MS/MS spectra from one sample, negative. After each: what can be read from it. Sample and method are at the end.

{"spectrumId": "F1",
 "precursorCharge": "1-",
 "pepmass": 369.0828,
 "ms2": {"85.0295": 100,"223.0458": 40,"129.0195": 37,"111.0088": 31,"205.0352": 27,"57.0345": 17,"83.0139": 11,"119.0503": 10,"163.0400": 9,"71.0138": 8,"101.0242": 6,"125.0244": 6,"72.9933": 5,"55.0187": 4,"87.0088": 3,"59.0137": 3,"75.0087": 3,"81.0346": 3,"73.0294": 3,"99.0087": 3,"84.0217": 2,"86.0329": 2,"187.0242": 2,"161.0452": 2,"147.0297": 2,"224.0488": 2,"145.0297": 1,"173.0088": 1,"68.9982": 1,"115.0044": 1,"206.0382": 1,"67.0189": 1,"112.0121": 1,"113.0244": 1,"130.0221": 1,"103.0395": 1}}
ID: C16H17O10-; most likely C16H18O10 as [M-H]-. No structure assigned. Energy setting: 27.5.
Ranked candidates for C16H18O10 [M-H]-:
  COC(C(O)C(=O)O)C(O)C(OC(=O)C=Cc1ccc(O)cc1)C(=O)O (in silico) (9%)
  COC(C(OC(=O)C=Cc1ccc(O)cc1)C(=O)O)C(O)C(O)C(=O)O (in silico) (4%)
  not listed (87%)

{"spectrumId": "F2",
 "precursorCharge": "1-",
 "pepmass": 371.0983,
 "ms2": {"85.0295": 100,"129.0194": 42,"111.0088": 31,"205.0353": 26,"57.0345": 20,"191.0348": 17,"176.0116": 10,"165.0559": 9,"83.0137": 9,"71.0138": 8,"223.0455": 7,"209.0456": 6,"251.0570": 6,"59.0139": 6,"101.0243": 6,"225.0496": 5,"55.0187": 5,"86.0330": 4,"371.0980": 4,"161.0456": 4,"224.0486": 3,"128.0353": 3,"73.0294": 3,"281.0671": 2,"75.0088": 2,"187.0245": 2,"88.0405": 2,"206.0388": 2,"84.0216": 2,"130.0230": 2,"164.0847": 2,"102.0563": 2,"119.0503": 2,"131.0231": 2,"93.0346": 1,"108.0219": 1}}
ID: C16H19O10-; most likely C16H20O10 as [M-H]-. No structure assigned. Energy setting: 27.5.

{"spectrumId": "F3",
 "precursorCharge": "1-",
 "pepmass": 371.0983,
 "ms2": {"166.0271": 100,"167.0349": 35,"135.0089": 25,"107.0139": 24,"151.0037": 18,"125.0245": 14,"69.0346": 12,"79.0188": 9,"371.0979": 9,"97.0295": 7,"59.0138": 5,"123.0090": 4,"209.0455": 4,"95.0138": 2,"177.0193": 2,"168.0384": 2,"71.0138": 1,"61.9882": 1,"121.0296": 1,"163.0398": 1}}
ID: C16H19O10-; most likely C16H20O10 as [M-H]-. No structure assigned. Likely class: Organooxygen compounds. Energy setting: 27.5.
Ranked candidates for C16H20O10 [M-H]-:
  COC(=O)c1cc(OC2OC(COC(C)=O)C(O)C(O)C2O)ccc1O (in silico) (13%)
  COC(=O)c1cc(O)ccc1OC1OC(COC(C)=O)C(O)C(O)C1O (in silico) (4%)
  not listed (83%)

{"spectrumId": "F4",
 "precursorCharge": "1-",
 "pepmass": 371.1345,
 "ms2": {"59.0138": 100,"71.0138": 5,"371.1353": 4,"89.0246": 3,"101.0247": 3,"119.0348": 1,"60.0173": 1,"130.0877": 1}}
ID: The ion is C17H23O9-. Energy setting: 27.5.

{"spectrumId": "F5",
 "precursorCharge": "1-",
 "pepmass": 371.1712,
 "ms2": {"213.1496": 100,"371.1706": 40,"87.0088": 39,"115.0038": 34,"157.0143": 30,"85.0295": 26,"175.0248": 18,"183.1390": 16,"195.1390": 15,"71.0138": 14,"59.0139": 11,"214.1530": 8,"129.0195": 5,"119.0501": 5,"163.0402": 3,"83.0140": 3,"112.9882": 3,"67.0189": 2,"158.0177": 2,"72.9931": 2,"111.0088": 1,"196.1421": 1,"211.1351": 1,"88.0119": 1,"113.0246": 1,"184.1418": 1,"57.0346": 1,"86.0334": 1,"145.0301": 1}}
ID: The ion is C18H27O8-. Likely class: Fatty Acyls. Energy setting: 27.5.

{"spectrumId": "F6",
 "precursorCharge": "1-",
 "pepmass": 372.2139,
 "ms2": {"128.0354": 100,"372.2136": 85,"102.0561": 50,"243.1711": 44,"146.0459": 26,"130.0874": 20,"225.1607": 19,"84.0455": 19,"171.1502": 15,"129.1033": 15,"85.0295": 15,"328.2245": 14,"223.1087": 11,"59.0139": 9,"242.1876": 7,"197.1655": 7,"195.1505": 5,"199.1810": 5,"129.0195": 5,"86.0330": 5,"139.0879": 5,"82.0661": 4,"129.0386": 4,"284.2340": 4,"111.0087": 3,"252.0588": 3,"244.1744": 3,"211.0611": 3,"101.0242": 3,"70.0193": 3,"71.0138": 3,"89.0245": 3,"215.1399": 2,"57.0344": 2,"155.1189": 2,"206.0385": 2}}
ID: The ion is C17H30N3O6-. Energy setting: 27.5.

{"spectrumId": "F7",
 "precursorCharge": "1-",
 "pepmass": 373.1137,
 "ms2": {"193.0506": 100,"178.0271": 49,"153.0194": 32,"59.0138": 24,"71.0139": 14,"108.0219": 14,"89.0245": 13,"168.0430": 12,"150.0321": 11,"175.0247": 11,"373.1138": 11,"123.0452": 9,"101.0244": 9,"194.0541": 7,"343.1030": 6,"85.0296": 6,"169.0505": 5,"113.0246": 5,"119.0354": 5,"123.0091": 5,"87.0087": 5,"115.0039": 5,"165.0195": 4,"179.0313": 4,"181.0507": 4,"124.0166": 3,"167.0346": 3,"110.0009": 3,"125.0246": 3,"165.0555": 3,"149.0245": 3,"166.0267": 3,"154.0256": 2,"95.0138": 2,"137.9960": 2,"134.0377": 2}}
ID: C16H21O10-; most likely C16H22O10 as [M-H]-. No structure assigned. Likely class: Organooxygen compounds. Energy setting: 27.5.
Ranked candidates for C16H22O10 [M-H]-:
  COc1cc(C(=O)C(O)COC2OC(CO)C(O)C(O)C2O)ccc1O (in silico) (15%)
  COc1cc(C(=O)C(CO)OC2OC(CO)C(O)C(O)C2O)ccc1O (in silico) (6%)
  not listed (79%)

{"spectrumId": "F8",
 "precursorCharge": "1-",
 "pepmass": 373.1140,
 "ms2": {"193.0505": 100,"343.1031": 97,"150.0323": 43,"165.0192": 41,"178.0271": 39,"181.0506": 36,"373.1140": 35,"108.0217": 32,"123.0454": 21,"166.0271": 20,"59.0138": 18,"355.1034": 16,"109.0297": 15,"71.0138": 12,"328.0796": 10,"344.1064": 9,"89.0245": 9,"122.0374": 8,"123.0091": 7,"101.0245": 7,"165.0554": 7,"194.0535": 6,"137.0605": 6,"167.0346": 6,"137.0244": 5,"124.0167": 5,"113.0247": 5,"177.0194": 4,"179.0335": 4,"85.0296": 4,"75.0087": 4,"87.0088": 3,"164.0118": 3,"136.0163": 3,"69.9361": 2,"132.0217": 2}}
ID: C16H21O10-; most likely C16H22O10 as [M-H]-. No structure assigned. Energy setting: 27.5.
Ranked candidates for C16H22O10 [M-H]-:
  COc1cc(C(=O)C(CO)OC2OC(CO)C(O)C(O)C2O)ccc1O (in silico) (18%)
  not listed (82%)

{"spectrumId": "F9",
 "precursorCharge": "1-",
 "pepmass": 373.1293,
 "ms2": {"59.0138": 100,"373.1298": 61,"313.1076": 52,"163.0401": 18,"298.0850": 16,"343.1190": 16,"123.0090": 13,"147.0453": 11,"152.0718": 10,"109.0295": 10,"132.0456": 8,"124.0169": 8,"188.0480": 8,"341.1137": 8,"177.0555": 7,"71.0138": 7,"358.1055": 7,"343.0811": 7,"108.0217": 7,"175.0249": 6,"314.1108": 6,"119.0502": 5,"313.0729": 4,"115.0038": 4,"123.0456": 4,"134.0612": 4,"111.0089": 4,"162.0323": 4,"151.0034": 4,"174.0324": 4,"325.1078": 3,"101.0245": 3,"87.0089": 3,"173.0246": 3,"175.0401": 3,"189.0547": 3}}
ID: The ion is C20H21O7-. Energy setting: 27.5.

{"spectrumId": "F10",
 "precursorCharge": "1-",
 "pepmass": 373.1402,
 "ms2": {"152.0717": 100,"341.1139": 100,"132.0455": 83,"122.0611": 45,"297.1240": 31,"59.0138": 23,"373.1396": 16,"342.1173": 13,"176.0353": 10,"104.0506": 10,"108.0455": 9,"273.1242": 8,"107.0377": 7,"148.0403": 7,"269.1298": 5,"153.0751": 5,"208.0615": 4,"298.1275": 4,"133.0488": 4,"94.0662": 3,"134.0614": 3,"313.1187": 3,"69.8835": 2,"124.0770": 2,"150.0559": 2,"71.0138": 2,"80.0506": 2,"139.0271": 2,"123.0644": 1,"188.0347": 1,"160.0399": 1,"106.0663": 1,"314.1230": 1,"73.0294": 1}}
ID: C19H21N2O6-; most likely C19H22N2O6 as [M-H]-. No structure assigned. Energy setting: 27.5.

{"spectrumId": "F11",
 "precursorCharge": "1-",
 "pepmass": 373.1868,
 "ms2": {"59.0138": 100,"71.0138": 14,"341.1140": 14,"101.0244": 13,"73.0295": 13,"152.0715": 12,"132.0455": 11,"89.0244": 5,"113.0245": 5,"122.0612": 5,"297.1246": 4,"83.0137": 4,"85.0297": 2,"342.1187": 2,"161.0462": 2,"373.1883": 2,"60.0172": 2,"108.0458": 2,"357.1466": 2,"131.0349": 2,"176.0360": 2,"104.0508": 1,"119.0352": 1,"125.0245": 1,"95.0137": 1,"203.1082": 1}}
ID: C18H29O8-; most likely C18H30O8 as [M-H]-. No structure assigned. Energy setting: 27.5.

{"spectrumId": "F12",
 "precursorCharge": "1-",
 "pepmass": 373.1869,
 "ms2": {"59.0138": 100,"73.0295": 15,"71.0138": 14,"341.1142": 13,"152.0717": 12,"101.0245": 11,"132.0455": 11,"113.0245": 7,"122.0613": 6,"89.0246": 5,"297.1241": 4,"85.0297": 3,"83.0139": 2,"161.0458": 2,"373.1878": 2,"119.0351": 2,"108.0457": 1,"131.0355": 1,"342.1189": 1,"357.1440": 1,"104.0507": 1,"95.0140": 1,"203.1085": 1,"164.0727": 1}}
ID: C18H29O8-; most likely C18H30O8 as [M-H]-. No structure assigned. Energy setting: 27.5.

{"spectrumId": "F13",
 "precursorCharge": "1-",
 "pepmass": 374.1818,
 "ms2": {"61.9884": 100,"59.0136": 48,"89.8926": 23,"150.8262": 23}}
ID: The ion is C17H28NO8-. Energy setting: 27.5.

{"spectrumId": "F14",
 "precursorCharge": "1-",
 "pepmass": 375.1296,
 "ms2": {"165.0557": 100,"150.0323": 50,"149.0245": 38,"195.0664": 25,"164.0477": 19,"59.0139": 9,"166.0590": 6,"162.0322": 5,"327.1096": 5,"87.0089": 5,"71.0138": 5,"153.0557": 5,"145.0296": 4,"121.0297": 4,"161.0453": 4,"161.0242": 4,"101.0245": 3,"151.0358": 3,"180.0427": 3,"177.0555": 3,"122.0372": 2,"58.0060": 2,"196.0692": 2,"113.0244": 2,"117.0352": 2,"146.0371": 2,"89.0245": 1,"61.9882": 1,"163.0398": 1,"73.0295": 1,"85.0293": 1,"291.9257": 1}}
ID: C16H23O10-; most likely C16H24O10 as [M-H]-. No structure assigned. Likely class: Organooxygen compounds. Energy setting: 27.5.
Ranked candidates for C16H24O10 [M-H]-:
  Guaiacylglycerol 2-glucoside, COc1cc(C(O)C(CO)OC2OC(CO)C(O)C(O)C2O)ccc1O (20%)
  COc1cc(C(CO)C(O)OC2OC(CO)C(O)C(O)C2O)ccc1O (5%)
  COc1cc(C(O)C(O)CO)ccc1OC1OC(CO)C(O)C(O)C1O (4%)
  not listed (71%)

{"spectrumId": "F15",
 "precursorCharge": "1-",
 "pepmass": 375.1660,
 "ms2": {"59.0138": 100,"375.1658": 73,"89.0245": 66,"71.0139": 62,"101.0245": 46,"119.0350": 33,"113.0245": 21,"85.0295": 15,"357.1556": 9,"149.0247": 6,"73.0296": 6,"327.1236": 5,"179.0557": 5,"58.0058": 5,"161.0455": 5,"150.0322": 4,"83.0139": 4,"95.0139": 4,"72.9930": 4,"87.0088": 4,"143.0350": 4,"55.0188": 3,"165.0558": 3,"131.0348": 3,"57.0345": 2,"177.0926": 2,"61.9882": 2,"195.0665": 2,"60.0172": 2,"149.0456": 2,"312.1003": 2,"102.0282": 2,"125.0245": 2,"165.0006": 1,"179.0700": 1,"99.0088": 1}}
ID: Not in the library, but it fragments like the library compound (CC1=C(COC2OC(CO)C(O)C(O)C2O)C(C(CO)C(=O)O)CC1) offset by +14.0157 = +CH2. Likely C17H28O9, observed as [M-H]-. Reads as one more CH2 (methylated form or homolog). Energy setting: 27.5.

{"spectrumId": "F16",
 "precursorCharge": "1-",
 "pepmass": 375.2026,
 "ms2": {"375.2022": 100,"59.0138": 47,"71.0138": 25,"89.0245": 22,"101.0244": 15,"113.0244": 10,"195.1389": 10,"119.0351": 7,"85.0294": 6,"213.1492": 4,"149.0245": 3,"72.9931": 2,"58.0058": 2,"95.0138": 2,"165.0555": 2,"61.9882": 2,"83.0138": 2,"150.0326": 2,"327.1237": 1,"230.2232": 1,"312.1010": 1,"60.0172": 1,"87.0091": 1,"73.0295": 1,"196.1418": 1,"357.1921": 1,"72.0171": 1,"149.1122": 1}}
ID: C18H31O8-; most likely C18H32O8 as [M-H]-. No structure assigned. Energy setting: 27.5.
Ranked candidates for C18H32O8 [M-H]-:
  O=C(O)CCCCCCCC=CCCOC1OC(CO)C(O)C(O)C1O (25%)
  not listed (75%)

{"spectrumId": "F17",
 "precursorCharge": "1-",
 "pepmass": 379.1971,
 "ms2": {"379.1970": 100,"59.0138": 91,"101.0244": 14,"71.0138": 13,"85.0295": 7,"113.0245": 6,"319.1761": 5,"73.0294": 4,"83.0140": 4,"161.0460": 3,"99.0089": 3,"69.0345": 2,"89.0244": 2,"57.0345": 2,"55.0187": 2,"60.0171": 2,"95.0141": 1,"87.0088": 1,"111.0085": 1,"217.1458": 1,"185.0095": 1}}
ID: The ion is C17H31O9-. Energy setting: 27.5.

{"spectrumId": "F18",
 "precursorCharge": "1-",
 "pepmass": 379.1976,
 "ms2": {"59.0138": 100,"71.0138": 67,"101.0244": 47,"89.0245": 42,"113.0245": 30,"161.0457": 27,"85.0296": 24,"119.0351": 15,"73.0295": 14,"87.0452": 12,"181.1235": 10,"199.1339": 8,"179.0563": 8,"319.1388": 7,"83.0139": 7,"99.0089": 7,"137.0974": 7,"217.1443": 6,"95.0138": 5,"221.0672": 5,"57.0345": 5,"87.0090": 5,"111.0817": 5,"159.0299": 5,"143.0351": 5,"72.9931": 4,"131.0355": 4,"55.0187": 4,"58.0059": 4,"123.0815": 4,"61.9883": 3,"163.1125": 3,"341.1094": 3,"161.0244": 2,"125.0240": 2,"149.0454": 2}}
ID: The ion is C17H31O9-. Energy setting: 27.5.

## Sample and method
Source given for the study: Arundina graminifolia
Instrument: Q Exactive
Dataset: Reference metabolome of Arundina graminifolia, several tissues, redundant spectra removed
